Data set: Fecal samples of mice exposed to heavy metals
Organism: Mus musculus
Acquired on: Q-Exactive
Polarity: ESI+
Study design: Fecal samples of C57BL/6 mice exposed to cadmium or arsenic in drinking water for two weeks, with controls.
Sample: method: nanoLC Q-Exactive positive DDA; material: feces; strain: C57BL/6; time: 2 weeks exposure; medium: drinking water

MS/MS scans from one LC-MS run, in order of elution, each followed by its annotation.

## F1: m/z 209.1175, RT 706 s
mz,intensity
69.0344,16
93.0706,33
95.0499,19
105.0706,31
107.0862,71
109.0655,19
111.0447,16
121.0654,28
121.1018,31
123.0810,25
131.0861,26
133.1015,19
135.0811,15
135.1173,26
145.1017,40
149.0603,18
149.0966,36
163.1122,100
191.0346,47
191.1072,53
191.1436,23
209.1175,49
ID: Assigned ions: 191.1072 C12H15O2+, 163.1122 C11H15O+, 107.0862 C8H11+. Ion formula C12H17O3+; adduct and structure open.

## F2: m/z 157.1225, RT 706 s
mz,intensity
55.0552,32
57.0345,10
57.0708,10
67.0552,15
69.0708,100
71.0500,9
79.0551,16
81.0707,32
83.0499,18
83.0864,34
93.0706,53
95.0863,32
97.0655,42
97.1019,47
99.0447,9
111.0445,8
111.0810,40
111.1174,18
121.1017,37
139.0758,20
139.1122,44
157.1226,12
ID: Ion C9H17O2+, likely [M+H]+ of C9H16O2; structure open. Class: Lactones.
Ranked candidates for C9H16O2 [M+H]+: 0.04 Hept-trans-2-en-1-yl acetate, CCCCC=CCOC(C)=O | 0.04 hex-2-en-1-yl propanoate, CCCC=CCOC(=O)CC | 0.04 Delta-nonalactone, CCCCC1CCCC(=O)O1 | 0.03 Allyl hexanoate, C=CCOC(=O)CCCCC | 0.85 other

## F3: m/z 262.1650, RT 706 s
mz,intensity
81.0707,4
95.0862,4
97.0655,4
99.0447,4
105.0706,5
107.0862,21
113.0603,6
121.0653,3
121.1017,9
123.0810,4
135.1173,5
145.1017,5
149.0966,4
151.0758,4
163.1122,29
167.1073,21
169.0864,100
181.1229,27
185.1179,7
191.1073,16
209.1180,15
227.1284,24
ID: Main product ions: 169.0864 C9H13O3+, 163.1122 C11H15O+. Ion C12H24NO5+, likely [M+NH4]+ of C12H20O5; structure open.

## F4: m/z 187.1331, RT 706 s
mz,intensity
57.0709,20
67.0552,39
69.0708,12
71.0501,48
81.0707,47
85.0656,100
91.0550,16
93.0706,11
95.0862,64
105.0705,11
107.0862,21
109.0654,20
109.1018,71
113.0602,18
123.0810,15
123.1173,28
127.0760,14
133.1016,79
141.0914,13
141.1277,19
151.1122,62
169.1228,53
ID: Ion formula C10H19O3+; adduct and structure open.

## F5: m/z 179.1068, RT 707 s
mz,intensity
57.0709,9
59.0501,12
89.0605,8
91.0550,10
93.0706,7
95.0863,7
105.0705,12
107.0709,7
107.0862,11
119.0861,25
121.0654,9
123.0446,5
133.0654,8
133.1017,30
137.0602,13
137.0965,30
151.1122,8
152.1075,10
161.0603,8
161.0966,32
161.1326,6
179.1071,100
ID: Ion formula C11H15O2+; adduct and structure open.

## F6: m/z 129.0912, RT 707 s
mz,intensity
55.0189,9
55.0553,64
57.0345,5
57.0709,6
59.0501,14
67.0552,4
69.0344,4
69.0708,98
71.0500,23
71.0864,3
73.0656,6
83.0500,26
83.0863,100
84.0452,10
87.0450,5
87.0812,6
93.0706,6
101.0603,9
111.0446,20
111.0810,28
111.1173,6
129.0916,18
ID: Main product ions: 111.0810 C7H11O+, 83.0863 C6H11+, 69.0708 C5H9+, 55.0553 C4H7+. Ion C7H13O2+, likely [M+H]+ of C7H12O2; structure open.

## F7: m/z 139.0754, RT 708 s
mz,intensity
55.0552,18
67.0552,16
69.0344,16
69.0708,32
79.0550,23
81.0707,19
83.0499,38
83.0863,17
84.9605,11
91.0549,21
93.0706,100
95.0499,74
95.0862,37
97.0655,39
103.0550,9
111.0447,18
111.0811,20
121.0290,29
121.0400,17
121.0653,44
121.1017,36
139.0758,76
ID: Ion formula C8H11O2+; adduct and structure open.

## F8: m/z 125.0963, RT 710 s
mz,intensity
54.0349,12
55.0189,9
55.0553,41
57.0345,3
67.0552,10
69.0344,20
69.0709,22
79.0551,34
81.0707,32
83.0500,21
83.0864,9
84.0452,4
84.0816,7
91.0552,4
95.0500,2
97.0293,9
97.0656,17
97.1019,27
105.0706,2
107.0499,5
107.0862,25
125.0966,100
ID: Formula only (level 4): ion C8H13O+; adduct uncertain.
